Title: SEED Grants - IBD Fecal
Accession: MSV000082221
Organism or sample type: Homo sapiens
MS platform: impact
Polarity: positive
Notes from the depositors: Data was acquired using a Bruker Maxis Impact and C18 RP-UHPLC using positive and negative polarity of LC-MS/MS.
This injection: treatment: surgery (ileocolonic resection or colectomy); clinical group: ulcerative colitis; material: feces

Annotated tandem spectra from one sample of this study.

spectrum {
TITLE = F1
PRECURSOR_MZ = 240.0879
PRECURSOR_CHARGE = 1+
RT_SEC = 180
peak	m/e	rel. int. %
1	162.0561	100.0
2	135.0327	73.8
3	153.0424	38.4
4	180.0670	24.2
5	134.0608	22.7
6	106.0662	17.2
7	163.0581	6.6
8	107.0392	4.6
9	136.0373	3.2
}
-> Likely formula C11H13NO5 ([M+H]+, ion C11H14NO5+). Class: Carboxylic acids and derivatives.
Peaks: m/z 106.0662 C7H8N+ | m/z 134.0608 C8H8NO+ | m/z 162.0561 C9H8NO2+ (loss of C2H6O3) | m/z 180.0670 C9H10NO3+ (loss of C2H4O2)

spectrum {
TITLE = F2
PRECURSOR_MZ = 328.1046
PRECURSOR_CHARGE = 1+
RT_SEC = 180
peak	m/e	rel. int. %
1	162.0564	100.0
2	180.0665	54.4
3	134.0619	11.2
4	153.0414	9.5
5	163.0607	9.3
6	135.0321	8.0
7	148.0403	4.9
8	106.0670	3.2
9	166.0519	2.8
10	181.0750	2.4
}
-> Likely formula C14H17NO8 ([M+H]+, ion C14H18NO8+).
Peaks: m/z 134.0619 C8H8NO+ | m/z 148.0403 C8H6NO2+ | m/z 153.0414 C4H9O6+ | m/z 162.0564 C9H8NO2+ | m/z 180.0665 C9H10NO3+

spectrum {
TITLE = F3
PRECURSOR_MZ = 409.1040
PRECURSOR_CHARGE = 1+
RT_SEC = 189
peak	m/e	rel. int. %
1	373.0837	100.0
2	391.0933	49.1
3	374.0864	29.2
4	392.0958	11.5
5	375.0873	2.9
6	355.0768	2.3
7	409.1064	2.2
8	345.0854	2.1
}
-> Formula only (level 4): C19H18F2N2O4S, [M+H]+.
Peaks: m/z 373.0837 C19H15F2N2O2S+ (loss of 2 H2O) | m/z 391.0933 C19H17F2N2O3S+ (loss of H2O) | m/z 409.1064 C19H19F2N2O4S+ precursor

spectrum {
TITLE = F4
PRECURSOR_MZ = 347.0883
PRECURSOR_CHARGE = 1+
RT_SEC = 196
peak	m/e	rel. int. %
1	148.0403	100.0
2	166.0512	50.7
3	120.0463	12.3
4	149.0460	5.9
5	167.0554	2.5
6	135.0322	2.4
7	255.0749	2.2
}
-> Likely formula C16H14N2O7 ([M+H]+, ion C16H15N2O7+).
Peaks: m/z 120.0463 C7H6NO+ | m/z 148.0403 C8H6NO2+ | m/z 166.0512 C8H8NO3+

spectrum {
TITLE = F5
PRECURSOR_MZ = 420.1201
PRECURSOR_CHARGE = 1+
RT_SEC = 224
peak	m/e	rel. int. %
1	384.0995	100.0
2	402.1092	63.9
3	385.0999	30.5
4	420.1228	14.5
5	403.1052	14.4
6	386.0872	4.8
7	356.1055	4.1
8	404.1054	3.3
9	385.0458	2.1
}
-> Level 4: C23H16F2N3O3+.
Peaks: m/z 356.1055 C21H14N3O3+ (loss of C2H2F2) | m/z 384.0995 C23H12F2N3O+ (loss of 2 H2O) | m/z 402.1092 C23H14F2N3O2+ (loss of H2O) | m/z 420.1228 C23H16F2N3O3+ precursor

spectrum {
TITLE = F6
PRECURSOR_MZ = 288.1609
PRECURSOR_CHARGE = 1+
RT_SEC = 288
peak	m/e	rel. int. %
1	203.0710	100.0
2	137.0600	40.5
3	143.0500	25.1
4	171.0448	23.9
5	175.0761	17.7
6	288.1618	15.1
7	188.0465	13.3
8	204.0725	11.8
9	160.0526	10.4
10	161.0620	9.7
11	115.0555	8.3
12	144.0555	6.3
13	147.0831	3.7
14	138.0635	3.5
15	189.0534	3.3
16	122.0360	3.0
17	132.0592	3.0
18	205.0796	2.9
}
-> Ion formula C17H22NO3+; adduct and structure open. Class: Phenols.
Peaks: m/z 115.0555 C9H7+ | m/z 137.0600 C8H9O2+ | m/z 143.0500 C10H7O+ | m/z 161.0620 C10H9O2+ | m/z 171.0448 C11H7O2+ | m/z 175.0761 C11H11O2+ | m/z 203.0710 C12H11O3+ (loss of C5H11N) | m/z 288.1618 C17H22NO3+ precursor

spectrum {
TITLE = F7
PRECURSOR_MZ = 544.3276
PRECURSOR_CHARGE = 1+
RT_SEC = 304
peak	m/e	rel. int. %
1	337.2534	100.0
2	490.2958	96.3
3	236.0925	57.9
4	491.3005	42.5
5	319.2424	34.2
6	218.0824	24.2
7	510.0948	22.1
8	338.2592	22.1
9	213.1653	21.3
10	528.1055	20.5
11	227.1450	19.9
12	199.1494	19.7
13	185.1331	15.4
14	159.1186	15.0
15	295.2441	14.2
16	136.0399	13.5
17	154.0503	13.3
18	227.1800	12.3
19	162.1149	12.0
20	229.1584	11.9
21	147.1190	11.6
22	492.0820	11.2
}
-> Likely formula C31H45NO7 ([M+H]+, ion C31H46NO7+). Class: Steroids and steroid derivatives.
Peaks: m/z 136.0399 C7H6NO2+ | m/z 147.1190 C11H15+ | m/z 154.0503 C7H8NO3+ | m/z 159.1186 C12H15+ | m/z 162.1149 C7H16NO3+ | m/z 185.1331 C14H17+ | m/z 199.1494 C15H19+ | m/z 213.1653 C16H21+ | m/z 218.0824 C12H12NO3+ | m/z 227.1450 C16H19O+ | m/z 227.1800 C17H23+ | m/z 229.1584 C16H21O+ | m/z 236.0925 C12H14NO4+ | m/z 295.2441 C22H31+ | m/z 319.2424 C24H31+ | m/z 337.2534 C24H33O+
Possible structures for C31H45NO7 [M+H]+ (probability): 0.19 CC(CCC(=O)Nc1ccc(O)c(C(=O)O)c1)C1CCC2C3C(O)CC4CC(O)CCC4(C)C3CC(O)C12C (in silico) | 0.81 not listed

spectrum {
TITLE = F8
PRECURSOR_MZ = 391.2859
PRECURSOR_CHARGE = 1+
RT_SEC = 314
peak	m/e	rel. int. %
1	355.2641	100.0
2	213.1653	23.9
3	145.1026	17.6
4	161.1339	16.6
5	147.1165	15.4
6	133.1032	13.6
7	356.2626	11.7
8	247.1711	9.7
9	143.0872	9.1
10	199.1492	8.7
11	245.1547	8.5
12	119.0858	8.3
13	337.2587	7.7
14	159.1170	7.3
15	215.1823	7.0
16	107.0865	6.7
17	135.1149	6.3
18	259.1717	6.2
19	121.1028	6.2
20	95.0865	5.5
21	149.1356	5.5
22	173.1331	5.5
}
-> cholic acid, C24H40O5, [M+H-H2O]+, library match (level 2). SMILES CC(CCC(=O)O)C1CCC2C3C(O)CC4CC(O)CCC4(C)C3CC(O)C12C The spectrum does not separate it from Cygnocholic acid (CC(CCC(=O)O)C1CC(O)C2C3C(O)CC4CC(O)CCC4(C)C3CCC12C). Compound class: Lipids and lipid-like molecules / Steroids and steroid derivatives.
Peaks: m/z 95.0865 C7H11+ | m/z 107.0865 C8H11+ | m/z 119.0858 C9H11+ | m/z 121.1028 C9H13+ | m/z 133.1032 C10H13+ | m/z 145.1026 C11H13+ | m/z 147.1165 C11H15+ | m/z 159.1170 C12H15+ | m/z 161.1339 C12H17+ | m/z 173.1331 C13H17+ | m/z 199.1492 C15H19+ | m/z 213.1653 C16H21+ | m/z 215.1823 C16H23+ | m/z 245.1547 C16H21O2+ | m/z 247.1711 C16H23O2+ | m/z 259.1717 C17H23O2+ | m/z 355.2641 C24H35O2+ (loss of 2 H2O)

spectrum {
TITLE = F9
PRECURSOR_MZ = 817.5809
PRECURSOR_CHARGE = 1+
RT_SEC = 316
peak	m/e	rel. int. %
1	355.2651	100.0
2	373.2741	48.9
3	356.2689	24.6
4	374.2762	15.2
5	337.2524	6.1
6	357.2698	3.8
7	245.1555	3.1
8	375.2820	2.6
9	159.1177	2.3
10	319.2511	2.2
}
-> Best ion formula, uncertain: C48H81O10+.
Peaks: m/z 337.2524 C24H33O+ | m/z 355.2651 C24H35O2+ | m/z 373.2741 C24H37O3+
Possible structures for C24H40O5 [2M+H]+ (probability): 0.30 cholic acid, CC(CCC(=O)O)C1CCC2C3C(O)CC4CC(O)CCC4(C)C3CC(O)C12C | 0.70 not listed

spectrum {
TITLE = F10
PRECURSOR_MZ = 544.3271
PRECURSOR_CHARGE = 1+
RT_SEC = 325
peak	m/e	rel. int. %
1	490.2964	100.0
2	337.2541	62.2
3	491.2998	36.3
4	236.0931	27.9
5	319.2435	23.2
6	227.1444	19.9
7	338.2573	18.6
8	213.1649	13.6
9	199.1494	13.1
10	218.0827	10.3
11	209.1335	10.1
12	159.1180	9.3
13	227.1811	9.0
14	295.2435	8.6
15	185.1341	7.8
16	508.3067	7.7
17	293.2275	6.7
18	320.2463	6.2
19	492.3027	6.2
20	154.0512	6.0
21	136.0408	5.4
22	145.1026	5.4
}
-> Likely formula C31H45NO7 ([M+H]+, ion C31H46NO7+). Class: Steroids and steroid derivatives.
Peaks: m/z 136.0408 C7H6NO2+ | m/z 145.1026 C11H13+ | m/z 154.0512 C7H8NO3+ | m/z 159.1180 C12H15+ | m/z 185.1341 C14H17+ | m/z 199.1494 C15H19+ | m/z 209.1335 C16H17+ | m/z 213.1649 C16H21+ | m/z 218.0827 C12H12NO3+ | m/z 227.1444 C16H19O+ | m/z 227.1811 C17H23+ | m/z 236.0931 C12H14NO4+ | m/z 293.2275 C22H29+ | m/z 295.2435 C22H31+ | m/z 319.2435 C24H31+ | m/z 337.2541 C24H33O+ | m/z 490.2964 C31H40NO4+ (loss of 3 H2O) | m/z 508.3067 C31H42NO5+ (loss of 2 H2O)
Possible structures for C31H45NO7 [M+H]+ (probability): 0.19 CC(CCC(=O)Nc1ccc(O)c(C(=O)O)c1)C1CCC2C3C(O)CC4CC(O)CCC4(C)C3CC(O)C12C (in silico) | 0.81 not listed

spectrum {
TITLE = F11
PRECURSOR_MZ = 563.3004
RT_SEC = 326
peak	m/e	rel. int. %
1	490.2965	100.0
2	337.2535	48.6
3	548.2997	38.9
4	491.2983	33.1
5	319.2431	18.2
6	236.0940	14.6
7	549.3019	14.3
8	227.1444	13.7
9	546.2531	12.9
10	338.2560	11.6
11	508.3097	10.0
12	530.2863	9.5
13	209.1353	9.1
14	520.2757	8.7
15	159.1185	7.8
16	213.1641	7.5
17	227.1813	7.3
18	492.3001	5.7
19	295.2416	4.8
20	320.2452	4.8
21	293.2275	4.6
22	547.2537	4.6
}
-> No annotation.

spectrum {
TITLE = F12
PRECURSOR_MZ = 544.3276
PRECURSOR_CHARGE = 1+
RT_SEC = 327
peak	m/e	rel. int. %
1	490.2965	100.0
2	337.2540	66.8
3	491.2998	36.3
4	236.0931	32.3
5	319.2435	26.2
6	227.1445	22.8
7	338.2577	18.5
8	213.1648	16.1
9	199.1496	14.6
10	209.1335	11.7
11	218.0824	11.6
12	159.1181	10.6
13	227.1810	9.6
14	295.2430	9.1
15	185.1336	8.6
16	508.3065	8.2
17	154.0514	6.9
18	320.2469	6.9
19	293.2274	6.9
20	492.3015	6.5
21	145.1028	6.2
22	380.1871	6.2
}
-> Ion formula C31H46NO7+; adduct and structure open. Class: Steroids and steroid derivatives.
Peaks: m/z 145.1028 C11H13+ | m/z 154.0514 C7H8NO3+ | m/z 159.1181 C12H15+ | m/z 185.1336 C14H17+ | m/z 199.1496 C15H19+ | m/z 209.1335 C16H17+ | m/z 213.1648 C16H21+ | m/z 218.0824 C12H12NO3+ | m/z 227.1445 C16H19O+ | m/z 227.1810 C17H23+ | m/z 236.0931 C12H14NO4+ | m/z 293.2274 C22H29+ | m/z 295.2430 C22H31+ | m/z 319.2435 C24H31+ | m/z 337.2540 C24H33O+ | m/z 490.2965 C31H40NO4+ (loss of 3 H2O) | m/z 508.3065 C31H42NO5+ (loss of 2 H2O)
